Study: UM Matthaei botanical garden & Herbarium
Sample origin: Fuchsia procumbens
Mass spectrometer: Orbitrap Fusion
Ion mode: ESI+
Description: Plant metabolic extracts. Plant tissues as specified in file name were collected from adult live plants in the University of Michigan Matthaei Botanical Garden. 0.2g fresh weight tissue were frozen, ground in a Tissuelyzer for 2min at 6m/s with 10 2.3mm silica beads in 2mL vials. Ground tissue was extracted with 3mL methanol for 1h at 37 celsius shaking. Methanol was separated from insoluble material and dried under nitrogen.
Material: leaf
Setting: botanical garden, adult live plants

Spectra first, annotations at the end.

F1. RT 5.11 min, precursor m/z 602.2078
85.0289;37(C4H5O2+)  91.0547;100(C7H7+)  97.0288;7(C5H5O2+)
127.0390;24(C6H7O3+)  145.0495;30(C6H9O4+)  153.0177;6(C7H5O4+)
163.0599;10(C6H11O5+)  261.0758;17(C14H13O5+)  336.2064;7
336.2472;4
F2. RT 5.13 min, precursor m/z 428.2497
69.0342;17(C4H5O+)  85.0289;43(C4H5O2+)  87.0446;34(C4H7O2+)
97.0288;39(C5H5O2+)  115.0392;84(C5H7O3+)  127.0391;16(C6H7O3+)
133.0496;100(C5H9O4+)  145.0495;39(C6H9O4+)  150.0760;13(C5H12NO4+)
163.0597;11(C6H11O5+)
F3. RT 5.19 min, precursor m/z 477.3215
151.0753;100(C9H11O2+)  165.0910;4  175.1118;4
177.0907;5(C11H13O2+)  189.1273;4  191.1065;22(C12H15O2+)
205.1223;11(C13H17O2+)  301.0702;11  317.2108;4
413.3039;6
F4. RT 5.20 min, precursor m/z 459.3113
151.0754;100(C9H11O2+)  165.0910;80(C10H13O2+)  175.1120;9(C12H15O+)
177.0908;10(C11H13O2+)  189.1272;6(C13H17O+)  191.1068;31(C12H15O2+)
205.1225;16(C13H17O2+)  413.3036;8  441.3019;10
459.3079;8(C28H43O5+ precursor)
F5. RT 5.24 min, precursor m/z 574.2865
121.1015;8(C9H13+)  145.1011;33(C11H13+)  159.1167;13(C12H15+)
201.1637;100(C15H21+)  203.1795;7(C15H23+)  231.1752;9(C16H23O+)
259.1691;36(C17H23O2+)  331.1910;8(C20H27O4+)  359.1866;12
377.1949;20
F6. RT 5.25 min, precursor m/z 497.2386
95.0859;2  109.1015;8(C8H13+)  135.0442;3
147.0440;2  163.0388;29(C9H7O3+)  175.0753;31(C11H11O2+)
195.0652;21(C10H11O4+)  235.0963;100(C13H15O4+)  257.1534;17(C17H21O2+)
285.1486;8(C18H21O3+)
F7. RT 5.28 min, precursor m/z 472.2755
69.0341;5(C4H5O+)  85.0289;100(C4H5O2+)  91.0396;8(C3H7O3+)
97.0288;19(C5H5O2+)  99.0444;5(C5H7O2+)  109.0286;8(C6H5O2+)
127.0390;46(C6H7O3+)  145.0495;99(C6H9O4+)  163.0598;25(C6H11O5+)
233.1171;5(C14H17O3+)
F8. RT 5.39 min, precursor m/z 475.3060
95.0859;12(C7H11+)  113.0599;9(C6H9O2+)  141.0909;25(C8H13O2+)
151.0753;100(C9H11O2+)  165.0912;8(C10H13O2+)  169.0859;8(C9H13O3+)
177.0910;6(C11H13O2+)  187.0963;21(C9H15O4+)  191.1066;18(C12H15O2+)
475.3044;6(C28H43O6+ precursor)
F9. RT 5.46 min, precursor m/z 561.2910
95.0863;7(C7H11+)  107.0861;7(C8H11+)  121.1017;11(C9H13+)
135.1174;8(C10H15+)  159.1173;7(C12H15+)  161.1332;16(C12H17+)
201.1644;16(C15H21+)  219.1747;12(C15H23O+)  237.1847;100(C15H25O2+)
237.2072;7
F10. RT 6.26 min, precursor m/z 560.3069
85.0288;45(C4H5O2+)  107.0856;15(C8H11+)  109.1013;14(C8H13+)
127.0393;23(C6H7O3+)  145.0498;41(C6H9O4+)  145.1012;35(C11H13+)
147.1169;23(C11H15+)  201.1633;100(C15H21+)  203.1793;17(C15H23+)
336.2238;14
F11. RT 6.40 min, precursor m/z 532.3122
81.0705;28(C6H9+)  95.0859;56(C7H11+)  105.0704;33(C8H9+)
107.0859;35(C8H11+)  109.1016;49(C8H13+)  119.0857;30(C9H11+)
121.1010;42(C9H13+)  133.1016;32(C10H13+)  147.1166;100(C11H15+)
203.1795;40(C15H23+)
F12. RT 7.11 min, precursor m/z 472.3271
109.1015;24(C8H13+)  119.0858;15(C9H11+)  133.1016;9(C10H13+)
135.1171;37(C10H15+)  175.1481;20(C13H19+)  193.1588;57(C13H21O+)
211.1692;100(C13H23O2+)  351.8903;6

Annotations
F1 (602.2078): Likely formula C26H32O15 ([M+NH4]+, ion C26H36NO15+).
F2 (428.2497): Likely formula C18H34O10 ([M+NH4]+, ion C18H38NO10+). Confidence 0.96.
F3 (477.3215): The ion is C28H45O6+.
F4 (459.3113): Tentative composition C28H43O5+. Another ion of the same compound would help confirm this.
F5 (574.2865): Likely formula C27H40O12 ([M+NH4]+, ion C27H44NO12+).
F6 (497.2386): Tentative composition C25H37O10+.
F7 (472.2755): Likely formula C20H38O11 ([M+NH4]+, ion C20H42NO11+).
Ranked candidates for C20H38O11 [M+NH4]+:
  CCCCCCCCOC1OC(CO)C(OC2OC(CO)C(O)C(O)C2O)C(O)C1O: 18%
  something else: 82%
F8 (475.3060): The ion is C28H43O6+. Confidence 0.99.
F9 (561.2910): Likely formula C27H44O12 ([M+H]+, ion C27H45O12+). Confidence 0.94.
F10 (560.3069): Likely formula C27H42O11 ([M+NH4]+, ion C27H46NO11+). Confidence 0.93.
F11 (532.3122): Likely formula C26H42O10 ([M+NH4]+, ion C26H46NO10+). Likely class: Prenol lipids. Confidence 0.93.
F12 (472.3271): Tentative composition C25H46NO7+.
